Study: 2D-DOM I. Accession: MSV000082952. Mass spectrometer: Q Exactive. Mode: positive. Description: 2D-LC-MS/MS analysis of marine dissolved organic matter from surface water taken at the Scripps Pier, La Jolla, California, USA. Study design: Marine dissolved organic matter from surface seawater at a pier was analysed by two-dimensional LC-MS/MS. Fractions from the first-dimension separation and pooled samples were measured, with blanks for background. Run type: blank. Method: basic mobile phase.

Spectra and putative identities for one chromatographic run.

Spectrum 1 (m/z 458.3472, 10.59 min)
LESS ABUNDANT, 5-20% at m/z 85.1018 [C6H13+] 149.0961 [C10H13O+] 291.2318 441.3213 [C25H45O6+].
ABUNDANT, >20% at m/z 89.0602 121.0650 [C8H9O+] 133.0860 165.0910 [C10H13O2+] 209.1172 [C12H17O3+] 315.1801 [C16H27O6+].
Ion formula C25H48NO6+; adduct and structure open. Likely class: Benzene and substituted derivatives.

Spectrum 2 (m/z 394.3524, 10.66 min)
LESS ABUNDANT, 5-20% at m/z 85.0654 [C5H9O+] 107.0707 [C4H11O3+] 113.0963 [C7H13O+] 151.0966 [C6H15O4+] 177.1123.
ABUNDANT, >20% at m/z 85.1018 [C6H13+] 89.0603 133.0860 195.1228 [C8H19O5+] 377.3262 [C21H45O5+].
C21H48NO5+; most likely C21H44O5 as [M+NH4]+. No structure assigned. Likely class: Organooxygen compounds.
Ranked candidates for C21H44O5 [M+NH4]+: 39% 2-[2-[2-(2-tridecoxyethoxy)ethoxy]ethoxy]ethanol, CCCCCCCCCCCCCOCCOCCOCCOCCO; 11% 2-[2-[2-[2-(11-methyldodecoxy)ethoxy]ethoxy]ethoxy]ethanol, CC(C)CCCCCCCCCCOCCOCCOCCOCCO; 3% CCCCCCCCCC(C)CCOCCOCCOCCOCCO (in silico); 47% other

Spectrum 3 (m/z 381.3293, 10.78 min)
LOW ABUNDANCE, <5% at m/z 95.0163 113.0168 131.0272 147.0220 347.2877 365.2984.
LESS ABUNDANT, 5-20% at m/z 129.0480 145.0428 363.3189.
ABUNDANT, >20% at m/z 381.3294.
No confident match or formula.

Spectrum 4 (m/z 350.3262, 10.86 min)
LOW ABUNDANCE, <5% at m/z 333.2998 [C19H41O4+].
LESS ABUNDANT, 5-20% at m/z 85.1018 [C6H13+] 87.0446 [C4H7O2+] 103.0758 [C5H11O2+] 107.0706 [C4H11O3+] 133.0860.
ABUNDANT, >20% at m/z 89.0603 117.0549 [C5H9O3+] 151.0966 [C6H15O4+] 179.0915.
C19H44NO4+; most likely C19H40O4 as [M+NH4]+. No structure assigned. Likely class: Organooxygen compounds.
Ranked candidates for C19H40O4 [M+NH4]+: 48% 2-[2-(2-tridecoxyethoxy)ethoxy]ethanol, CCCCCCCCCCCCCOCCOCCOCCO; 52% other

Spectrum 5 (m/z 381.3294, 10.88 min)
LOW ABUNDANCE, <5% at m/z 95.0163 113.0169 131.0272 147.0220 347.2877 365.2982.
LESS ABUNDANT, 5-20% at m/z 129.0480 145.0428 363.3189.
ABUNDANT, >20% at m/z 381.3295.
Unassigned.

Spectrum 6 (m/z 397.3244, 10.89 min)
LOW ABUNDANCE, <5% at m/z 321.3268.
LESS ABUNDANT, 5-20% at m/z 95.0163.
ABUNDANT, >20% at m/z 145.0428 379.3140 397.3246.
No confident match or formula.

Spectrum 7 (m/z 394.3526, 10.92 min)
LOW ABUNDANCE, <5% at m/z 130.0863 271.2627.
LESS ABUNDANT, 5-20% at m/z 85.1018 [C6H13+] 107.0707 [C4H11O3+] 151.0966 [C6H15O4+] 177.1123.
ABUNDANT, >20% at m/z 89.0603 133.0860 195.1228 [C8H19O5+] 377.3263 [C21H45O5+].
C21H48NO5+; most likely C21H44O5 as [M+NH4]+. No structure assigned. Likely class: Organooxygen compounds.
Ranked candidates for C21H44O5 [M+NH4]+: 13% 2-[2-[2-(2-tridecoxyethoxy)ethoxy]ethoxy]ethanol, CCCCCCCCCCCCCOCCOCCOCCOCCO; 6% 2-[2-[2-(2-tridecan-7-yloxyethoxy)ethoxy]ethoxy]ethanol, CCCCCCC(CCCCCC)OCCOCCOCCOCCO; 4% CCCCCCCCCCCC(C)OCCOCCOCCOCCO (in silico); 77% other

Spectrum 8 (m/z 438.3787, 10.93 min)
LESS ABUNDANT, 5-20% at m/z 83.0860 [C6H11+] 85.1018 [C6H13+] 100.1127 109.1018 [C8H13+] 177.1125.
ABUNDANT, >20% at m/z 89.0603 133.0861 149.0235 239.1487 [C10H23O6+] 421.3529 [C23H49O6+].
C23H52NO6+; most likely C23H48O6 as [M+NH4]+. No structure assigned. Likely class: Organooxygen compounds.
Ranked candidates for C23H48O6 [M+NH4]+: 27% 2-[2-[2-[2-(2-tridecoxyethoxy)ethoxy]ethoxy]ethoxy]ethanol, CCCCCCCCCCCCCOCCOCCOCCOCCOCCO; 73% other

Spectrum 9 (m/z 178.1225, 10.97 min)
LOW ABUNDANCE, <5% at m/z 136.0869 160.0753.
LESS ABUNDANT, 5-20% at m/z 91.0547 [C7H7+].
ABUNDANT, >20% at m/z 119.0494 [C8H7O+] 178.1225 [C11H16NO+ (precursor)].
Ion formula C11H16NO+; adduct and structure open.
Ranked candidates for C11H16NO [M]+: 12% [(E)-2-(4-hydroxyphenyl)ethenyl]-trimethylazanium, C[N+](C)(C)C=Cc1ccc(O)cc1; 10% trimethyl(phenacyl)azanium, C[N+](C)(C)CC(=O)c1ccccc1; 6% trimethyl-(4-methylbenzoyl)azanium, Cc1ccc(C(=O)[N+](C)(C)C)cc1; 5% (2-formylphenyl)methyl-trimethylazanium, C[N+](C)(C)Cc1ccccc1C=O; 67% other

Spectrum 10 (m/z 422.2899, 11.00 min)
LOW ABUNDANCE, <5% at m/z 85.1018 89.0601 109.1014 [C8H13+] 195.1227.
LESS ABUNDANT, 5-20% at m/z 117.0548 [C5H9O3+] 173.1437.
ABUNDANT, >20% at m/z 127.1119 [C8H15O+] 149.0234 [C8H5O3+] 171.1380 [C10H19O2+] 172.1414.
Ion formula C24H40NO5+; adduct and structure open. Likely class: Benzene and substituted derivatives.

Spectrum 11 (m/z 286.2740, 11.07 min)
LOW ABUNDANCE, <5% at m/z 85.1017 104.0710 [C4H10NO2+].
LESS ABUNDANT, 5-20% at m/z 100.0761 [C5H10NO+].
ABUNDANT, >20% at m/z 86.0606 [C4H8NO+] 268.2634 [C17H34NO+] 286.2740 [C17H36NO2+ (precursor)].
C17H36NO2+; most likely C17H35NO2 as [M+H]+. No structure assigned.

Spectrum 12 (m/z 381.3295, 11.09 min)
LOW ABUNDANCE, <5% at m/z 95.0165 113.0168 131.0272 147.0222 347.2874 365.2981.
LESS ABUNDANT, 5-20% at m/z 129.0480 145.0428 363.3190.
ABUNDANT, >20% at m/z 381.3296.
Unknown.

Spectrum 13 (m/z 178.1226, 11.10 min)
LOW ABUNDANCE, <5% at m/z 136.0863 137.0711 160.0755 161.0710.
LESS ABUNDANT, 5-20% at m/z 91.0547 [C7H7+].
ABUNDANT, >20% at m/z 119.0494 [C8H7O+] 178.1225 [C11H16NO+ (precursor)].
Ion formula C11H16NO+; adduct and structure open.

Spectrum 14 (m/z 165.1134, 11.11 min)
LOW ABUNDANCE, <5% at m/z 111.9568 120.0809 123.0919 [C7H11N2+].
ABUNDANT, >20% at m/z 83.0610 [C4H7N2+] 107.0607 [C6H7N2+] 124.0871 [C6H10N3+] 148.0869 [C8H10N3+] 165.1137 [C8H13N4+ (precursor)].
Ion formula C8H13N4+; adduct and structure open.

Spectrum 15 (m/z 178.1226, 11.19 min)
LOW ABUNDANCE, <5% at m/z 160.0752.
LESS ABUNDANT, 5-20% at m/z 91.0547 [C7H7+].
ABUNDANT, >20% at m/z 119.0494 [C8H7O+] 178.1225 [C11H16NO+ (precursor)].
Ion formula C11H16NO+; adduct and structure open.

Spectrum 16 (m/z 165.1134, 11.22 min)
LOW ABUNDANCE, <5% at m/z 123.0918 [C7H11N2+].
ABUNDANT, >20% at m/z 83.0610 [C4H7N2+] 107.0607 [C6H7N2+] 124.0871 [C6H10N3+] 148.0869 [C8H10N3+] 165.1137 [C8H13N4+ (precursor)].
Ion formula C8H13N4+; adduct and structure open.

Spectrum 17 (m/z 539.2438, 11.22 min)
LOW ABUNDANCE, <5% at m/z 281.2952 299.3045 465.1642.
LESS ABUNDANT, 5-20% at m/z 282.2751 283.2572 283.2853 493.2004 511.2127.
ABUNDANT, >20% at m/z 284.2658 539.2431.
Not annotated.

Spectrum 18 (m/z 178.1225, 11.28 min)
LOW ABUNDANCE, <5% at m/z 160.0755.
LESS ABUNDANT, 5-20% at m/z 91.0547 [C7H7+].
ABUNDANT, >20% at m/z 119.0493 [C8H7O+] 178.1225 [C11H16NO+ (precursor)].
Ion formula C11H16NO+; adduct and structure open.
Ranked candidates for C11H16NO [M]+: 20% (2-formylphenyl)methyl-trimethylazanium, C[N+](C)(C)Cc1ccccc1C=O; 20% (4-formylphenyl)methyl-trimethylazanium, C[N+](C)(C)Cc1ccc(C=O)cc1; 5% trimethyl-(2-oxo-1-phenylethyl)azanium, C[N+](C)(C)C(C=O)c1ccccc1; 5% trimethyl(phenacyl)azanium, C[N+](C)(C)CC(=O)c1ccccc1; 50% other

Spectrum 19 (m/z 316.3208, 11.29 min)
LOW ABUNDANCE, <5% at m/z 85.1017 [C6H13+].
LESS ABUNDANT, 5-20% at m/z 88.0762.
ABUNDANT, >20% at m/z 106.0866 316.3210 [C19H42NO2+ (precursor)].
Ion formula C19H42NO2+; adduct and structure open.

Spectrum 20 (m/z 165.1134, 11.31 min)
LOW ABUNDANCE, <5% at m/z 123.0918 [C7H11N2+].
ABUNDANT, >20% at m/z 83.0610 [C4H7N2+] 107.0608 [C6H7N2+] 124.0871 [C6H10N3+] 148.0869 [C8H10N3+] 165.1136 [C8H13N4+ (precursor)].
Ion formula C8H13N4+; adduct and structure open.

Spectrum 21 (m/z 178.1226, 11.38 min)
LOW ABUNDANCE, <5% at m/z 136.0865 160.0756.
LESS ABUNDANT, 5-20% at m/z 91.0547 [C7H7+].
ABUNDANT, >20% at m/z 119.0494 [C8H7O+] 178.1226 [C11H16NO+ (precursor)].
Ion formula C11H16NO+; adduct and structure open.
Ranked candidates for C11H16NO [M]+: 20% (2-formylphenyl)methyl-trimethylazanium, C[N+](C)(C)Cc1ccccc1C=O; 20% (4-formylphenyl)methyl-trimethylazanium, C[N+](C)(C)Cc1ccc(C=O)cc1; 5% trimethyl-(2-oxo-1-phenylethyl)azanium, C[N+](C)(C)C(C=O)c1ccccc1; 5% trimethyl(phenacyl)azanium, C[N+](C)(C)CC(=O)c1ccccc1; 50% other

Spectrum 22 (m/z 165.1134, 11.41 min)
LOW ABUNDANCE, <5% at m/z 123.0917 [C7H11N2+].
ABUNDANT, >20% at m/z 83.0610 [C4H7N2+] 107.0608 [C6H7N2+] 124.0871 [C6H10N3+] 148.0869 [C8H10N3+] 165.1137 [C8H13N4+ (precursor)].
Ion formula C8H13N4+; adduct and structure open.

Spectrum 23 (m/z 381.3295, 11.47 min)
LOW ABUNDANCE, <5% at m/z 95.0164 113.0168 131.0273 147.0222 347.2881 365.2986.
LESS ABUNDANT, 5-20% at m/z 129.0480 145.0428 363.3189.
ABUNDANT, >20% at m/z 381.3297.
Unknown.

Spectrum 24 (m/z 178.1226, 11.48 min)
LOW ABUNDANCE, <5% at m/z 160.0755.
LESS ABUNDANT, 5-20% at m/z 91.0547 [C7H7+].
ABUNDANT, >20% at m/z 119.0494 [C8H7O+] 178.1226 [C11H16NO+ (precursor)].
Ion formula C11H16NO+; adduct and structure open.
Ranked candidates for C11H16NO [M]+: 20% (2-formylphenyl)methyl-trimethylazanium, C[N+](C)(C)Cc1ccccc1C=O; 20% (4-formylphenyl)methyl-trimethylazanium, C[N+](C)(C)Cc1ccc(C=O)cc1; 5% trimethyl-(2-oxo-1-phenylethyl)azanium, C[N+](C)(C)C(C=O)c1ccccc1; 5% trimethyl(phenacyl)azanium, C[N+](C)(C)CC(=O)c1ccccc1; 50% other

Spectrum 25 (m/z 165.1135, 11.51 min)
LOW ABUNDANCE, <5% at m/z 123.0917 [C7H11N2+].
ABUNDANT, >20% at m/z 83.0610 [C4H7N2+] 107.0607 [C6H7N2+] 124.0871 [C6H10N3+] 148.0869 [C8H10N3+] 165.1136 [C8H13N4+ (precursor)].
Ion formula C8H13N4+; adduct and structure open.

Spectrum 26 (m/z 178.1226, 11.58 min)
LOW ABUNDANCE, <5% at m/z 160.0757.
LESS ABUNDANT, 5-20% at m/z 91.0547 [C7H7+].
ABUNDANT, >20% at m/z 119.0494 [C8H7O+] 178.1226 [C11H16NO+ (precursor)].
Ion formula C11H16NO+; adduct and structure open.

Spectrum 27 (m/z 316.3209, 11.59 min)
LOW ABUNDANCE, <5% at m/z 85.1018 [C6H13+] 298.3070.
LESS ABUNDANT, 5-20% at m/z 88.0763.
ABUNDANT, >20% at m/z 106.0867 316.3211 [C19H42NO2+ (precursor)].
Ion formula C19H42NO2+; adduct and structure open.

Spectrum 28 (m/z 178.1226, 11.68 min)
LOW ABUNDANCE, <5% at m/z 160.0756.
LESS ABUNDANT, 5-20% at m/z 91.0547 [C7H7+].
ABUNDANT, >20% at m/z 119.0494 [C8H7O+] 178.1226 [C11H16NO+ (precursor)].
Ion formula C11H16NO+; adduct and structure open.

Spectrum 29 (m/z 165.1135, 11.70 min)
LOW ABUNDANCE, <5% at m/z 123.0919.
ABUNDANT, >20% at m/z 83.0610 [C4H7N2+] 107.0607 [C6H7N2+] 124.0871 [C6H10N3+] 148.0869 [C8H10N3+] 165.1136 [C8H13N4+ (precursor)].
Ion formula C8H13N4+; adduct and structure open.

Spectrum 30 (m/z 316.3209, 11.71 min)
LOW ABUNDANCE, <5% at m/z 85.1018 [C6H13+] 174.9768 240.2695 298.3100 308.9015.
LESS ABUNDANT, 5-20% at m/z 88.0762.
ABUNDANT, >20% at m/z 106.0867 316.3213 [C19H42NO2+ (precursor)].
Ion formula C19H42NO2+; adduct and structure open.

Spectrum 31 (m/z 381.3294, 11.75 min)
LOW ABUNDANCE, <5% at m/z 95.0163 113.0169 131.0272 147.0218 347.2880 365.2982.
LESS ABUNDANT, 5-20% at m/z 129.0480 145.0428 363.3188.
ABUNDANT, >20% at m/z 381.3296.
No confident match or formula.

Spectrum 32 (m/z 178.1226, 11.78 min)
LOW ABUNDANCE, <5% at m/z 160.0754.
LESS ABUNDANT, 5-20% at m/z 91.0547 [C7H7+].
ABUNDANT, >20% at m/z 119.0494 [C8H7O+] 178.1225 [C11H16NO+ (precursor)].
Ion formula C11H16NO+; adduct and structure open.

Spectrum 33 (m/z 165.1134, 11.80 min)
LOW ABUNDANCE, <5% at m/z 123.0918.
ABUNDANT, >20% at m/z 83.0610 [C4H7N2+] 107.0608 [C6H7N2+] 124.0871 [C6H10N3+] 148.0869 [C8H10N3+] 165.1136 [C8H13N4+ (precursor)].
Ion formula C8H13N4+; adduct and structure open.

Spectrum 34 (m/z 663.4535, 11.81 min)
LOW ABUNDANCE, <5% at m/z 117.0916 439.1421.
LESS ABUNDANT, 5-20% at m/z 663.4521 [C42H64O4P+ (precursor)].
ABUNDANT, >20% at m/z 327.0779 383.1405 [C22H24O4P+] 439.2034 [C26H32O4P+] 495.2658 [C30H40O4P+] 551.3289 [C34H48O4P+] 607.3917 [C38H56O4P+].
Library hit: Tris(2,4-di-tert-butylphenyl)phosphate; C42H63O4P; [M+H]+; C(C)(C)(C)c1cc(C(C)(C)C)ccc1OP(=O)(Oc1ccc(C(C)(C)C)cc1C(C)(C)C)Oc1ccc(C(C)(C)C)cc1C(C)(C)C. (Organic acids and derivatives / Organic phosphoric acids and derivatives)

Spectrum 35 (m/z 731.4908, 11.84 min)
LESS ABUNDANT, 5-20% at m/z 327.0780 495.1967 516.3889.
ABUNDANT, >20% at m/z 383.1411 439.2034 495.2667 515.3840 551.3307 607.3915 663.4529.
No annotation.

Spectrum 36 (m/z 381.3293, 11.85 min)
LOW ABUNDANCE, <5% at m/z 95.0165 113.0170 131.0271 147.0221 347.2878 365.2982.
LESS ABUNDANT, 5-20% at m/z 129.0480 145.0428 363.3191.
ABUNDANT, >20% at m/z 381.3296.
No annotation.

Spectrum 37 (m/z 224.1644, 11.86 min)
LOW ABUNDANCE, <5% at m/z 164.0817.
LESS ABUNDANT, 5-20% at m/z 91.0547 [C7H7+].
ABUNDANT, >20% at m/z 105.0703 [C8H9+] 165.0910 [C10H13O2+] 224.1645 [C13H22NO2+ (precursor)].
Ion formula C13H22NO2+; adduct and structure open.

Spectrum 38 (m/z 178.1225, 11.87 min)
LOW ABUNDANCE, <5% at m/z 160.0754.
LESS ABUNDANT, 5-20% at m/z 91.0547 [C7H7+].
ABUNDANT, >20% at m/z 119.0494 [C8H7O+] 178.1225 [C11H16NO+ (precursor)].
Ion formula C11H16NO+; adduct and structure open.
Ranked candidates for C11H16NO [M]+: 19% trimethyl(phenacyl)azanium, C[N+](C)(C)CC(=O)c1ccccc1; 6% [(E)-2-(4-hydroxyphenyl)ethenyl]-trimethylazanium, C[N+](C)(C)C=Cc1ccc(O)cc1; 6% trimethyl-(4-methylbenzoyl)azanium, Cc1ccc(C(=O)[N+](C)(C)C)cc1; 4% (2-formylphenyl)methyl-trimethylazanium, C[N+](C)(C)Cc1ccccc1C=O; 65% other
